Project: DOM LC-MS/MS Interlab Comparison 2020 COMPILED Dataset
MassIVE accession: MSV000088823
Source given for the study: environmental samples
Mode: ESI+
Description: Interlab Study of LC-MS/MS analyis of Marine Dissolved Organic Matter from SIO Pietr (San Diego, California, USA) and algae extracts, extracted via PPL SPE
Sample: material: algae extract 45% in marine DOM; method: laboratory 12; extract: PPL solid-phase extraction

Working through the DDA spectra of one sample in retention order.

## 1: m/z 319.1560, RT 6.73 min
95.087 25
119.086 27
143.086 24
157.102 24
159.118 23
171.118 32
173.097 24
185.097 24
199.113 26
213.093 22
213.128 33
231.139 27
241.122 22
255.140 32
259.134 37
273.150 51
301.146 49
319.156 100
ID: Composition C18H23O5+; not identified further. Confidence 1.00.
Fragment ions: 319.156 C18H23O5+ precursor; 301.146 C18H21O4+ (loss of H2O); 273.150 C17H21O3+ (loss of CH2O2); 259.134 C16H19O3+ (loss of C2H4O2); 255.140 C17H19O2+ (loss of CH2O2 + H2O); 241.122 C16H17O2+ (loss of C2H6O3); 231.139 C15H19O2+ (loss of C3H4O3); 213.128 C15H17O+ (loss of C3H6O4); 213.093 C14H13O2+ (loss of C4H10O3); 199.113 C14H15O+ (loss of C4H8O4); 185.097 C13H13O+ (loss of C5H10O4); 173.097 C12H13O+ (loss of C6H10O4); 171.118 C13H15+ (loss of C5H8O5); 159.118 C12H15+ (loss of C6H8O5); 157.102 C12H13+ (loss of C6H10O5); 143.086 C11H11+ (loss of C7H12O5); 119.086 C9H11+; 95.087 C7H11+

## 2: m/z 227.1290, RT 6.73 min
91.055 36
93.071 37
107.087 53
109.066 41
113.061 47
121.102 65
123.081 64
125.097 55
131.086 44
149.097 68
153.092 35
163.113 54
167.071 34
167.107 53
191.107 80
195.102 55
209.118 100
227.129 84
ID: Ion C12H19O4+, likely [M+H]+ of C12H18O4; structure open. Confidence 0.92.
Fragment ions: 227.129 C12H19O4+ precursor; 209.118 C12H17O3+ (loss of H2O); 195.102 C11H15O3+ (loss of CH4O); 191.107 C12H15O2+ (loss of 2 H2O); 167.107 C10H15O2+ (loss of C2H4O2); 167.071 C9H11O3+ (loss of C3H8O); 163.113 C11H15O+ (loss of CH2O2 + H2O); 153.092 C9H13O2+ (loss of C3H6O2); 149.097 C10H13O+ (loss of C2H6O3); 131.086 C10H11+ (loss of C2H8O4); 125.097 C8H13O+ (loss of C4H6O3); 113.061 C6H9O2+ (loss of C6H10O2); 109.066 C7H9O+ (loss of C5H10O3); 107.087 C8H11+ (loss of C4H8O4); 93.071 C7H9+ (loss of C5H10O4); 91.055 C7H7+ (loss of C5H12O4)

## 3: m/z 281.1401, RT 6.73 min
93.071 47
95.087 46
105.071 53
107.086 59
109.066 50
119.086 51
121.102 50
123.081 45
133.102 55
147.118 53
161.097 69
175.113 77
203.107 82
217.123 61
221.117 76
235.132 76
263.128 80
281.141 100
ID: Composition C15H21O5+; not identified further. Confidence 1.00.
Fragment ions: 281.141 C15H21O5+ precursor; 263.128 C15H19O4+ (loss of H2O); 217.123 C14H17O2+ (loss of CH2O2 + H2O); 203.107 C13H15O2+ (loss of C2H6O3); 175.113 C12H15O+ (loss of C3H6O4); 161.097 C11H13O+ (loss of C4H8O4); 147.118 C11H15+ (loss of C4H6O5); 119.086 C9H11+ (loss of C6H10O5); 109.066 C7H9O+ (loss of C8H12O4); 107.086 C8H11+ (loss of C7H10O5); 105.071 C8H9+ (loss of C7H12O5); 95.087 C7H11+ (loss of C8H10O5); 93.071 C7H9+ (loss of C8H12O5)

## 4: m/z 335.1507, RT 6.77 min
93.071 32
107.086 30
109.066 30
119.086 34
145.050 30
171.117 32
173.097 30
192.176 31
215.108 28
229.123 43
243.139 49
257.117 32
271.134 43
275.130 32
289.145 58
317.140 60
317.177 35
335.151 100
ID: Composition C18H23O6+; not identified further. Confidence 0.99.
Fragment ions: 335.151 C18H23O6+ precursor; 317.140 C18H21O5+ (loss of H2O); 289.145 C17H21O4+ (loss of CH2O2); 275.130 C16H19O4+ (loss of C2H4O2); 271.134 C17H19O3+ (loss of CH2O2 + H2O); 257.117 C16H17O3+ (loss of C2H6O3); 243.139 C16H19O2+ (loss of C2H4O4); 229.123 C15H17O2+ (loss of C3H6O4); 215.108 C14H15O2+ (loss of C4H8O4); 173.097 C12H13O+ (loss of C6H10O5); 171.117 C13H15+ (loss of C5H8O6); 145.050 C6H9O4+ (loss of C12H14O2); 119.086 C9H11+; 109.066 C7H9O+; 107.086 C8H11+; 93.071 C7H9+

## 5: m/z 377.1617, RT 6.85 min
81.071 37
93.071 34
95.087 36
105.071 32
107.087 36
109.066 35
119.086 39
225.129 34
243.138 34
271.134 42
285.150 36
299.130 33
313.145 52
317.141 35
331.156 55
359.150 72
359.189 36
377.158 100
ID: Unassigned.

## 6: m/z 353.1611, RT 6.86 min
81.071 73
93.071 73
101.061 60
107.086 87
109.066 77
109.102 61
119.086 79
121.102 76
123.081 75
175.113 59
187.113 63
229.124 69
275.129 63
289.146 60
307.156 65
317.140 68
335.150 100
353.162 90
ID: Ion C18H25O7+, likely [M+H]+ of C18H24O7; structure open. Confidence 0.83.
Structure candidates for C18H24O7 [M+H]+, most likely first: CC1C(=O)OC2CC34C5CC(C(C)(C)C)C3C(O)OC4(C(=O)O5)C21O: 0.15; CC1C2OC3=C(C(=O)OC3(C)O)C(=O)C1(C)C1CCCCC1(O)C2O: 0.11; C=C(C)C1C2OC(=O)C1C1(O)C3OC3C3(CCC(C)(O)O3)C1(C)C2O: 0.08; something else: 0.66
Fragment ions: 353.162 C18H25O7+ precursor; 335.150 C18H23O6+ (loss of H2O); 317.140 C18H21O5+ (loss of 2 H2O); 307.156 C17H23O5+ (loss of CH2O2); 289.146 C17H21O4+ (loss of CH2O2 + H2O); 275.129 C16H19O4+ (loss of C2H6O3); 229.124 C15H17O2+ (loss of C3H8O5); 187.113 C13H15O+ (loss of C5H10O6); 175.113 C12H15O+ (loss of C6H10O6); 119.086 C9H11+; 109.102 C8H13+; 109.066 C7H9O+; 107.086 C8H11+; 101.061 C5H9O2+; 93.071 C7H9+; 81.071 C6H9+

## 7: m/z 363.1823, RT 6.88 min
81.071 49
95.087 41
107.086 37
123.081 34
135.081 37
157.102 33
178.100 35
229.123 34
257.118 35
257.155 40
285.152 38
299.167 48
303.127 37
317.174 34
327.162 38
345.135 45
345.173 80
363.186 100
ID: Unknown.

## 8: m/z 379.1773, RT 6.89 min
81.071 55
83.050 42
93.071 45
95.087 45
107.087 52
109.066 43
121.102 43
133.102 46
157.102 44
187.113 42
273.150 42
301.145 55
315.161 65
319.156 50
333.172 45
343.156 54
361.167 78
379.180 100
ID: Ion C20H27O7+, likely [M+H]+ of C20H26O7; structure open. Confidence 0.83.
Structure candidates for C20H26O7 [M+H]+, most likely first: CC1COC2CC34C5CC(C(C)(C)C)C36CC(=O)OC6OC4(C(=O)O5)C12O: 0.06; CC1COC2C1C13OC4OC(=O)CC45C(C(C)(C)C)CC(OC1=O)C35C2O: 0.06; something else: 0.88
Fragment ions: 379.180 C20H27O7+ precursor; 361.167 C20H25O6+ (loss of H2O); 343.156 C20H23O5+ (loss of 2 H2O); 333.172 C19H25O5+ (loss of CH2O2); 319.156 C18H23O5+ (loss of C2H4O2); 315.161 C19H23O4+ (loss of CH2O2 + H2O); 301.145 C18H21O4+ (loss of C2H6O3); 273.150 C17H21O3+ (loss of C3H6O4); 187.113 C13H15O+ (loss of C7H12O6); 157.102 C12H13+; 109.066 C7H9O+; 107.087 C8H11+; 95.087 C7H11+; 93.071 C7H9+; 83.050 C5H7O+; 81.071 C6H9+
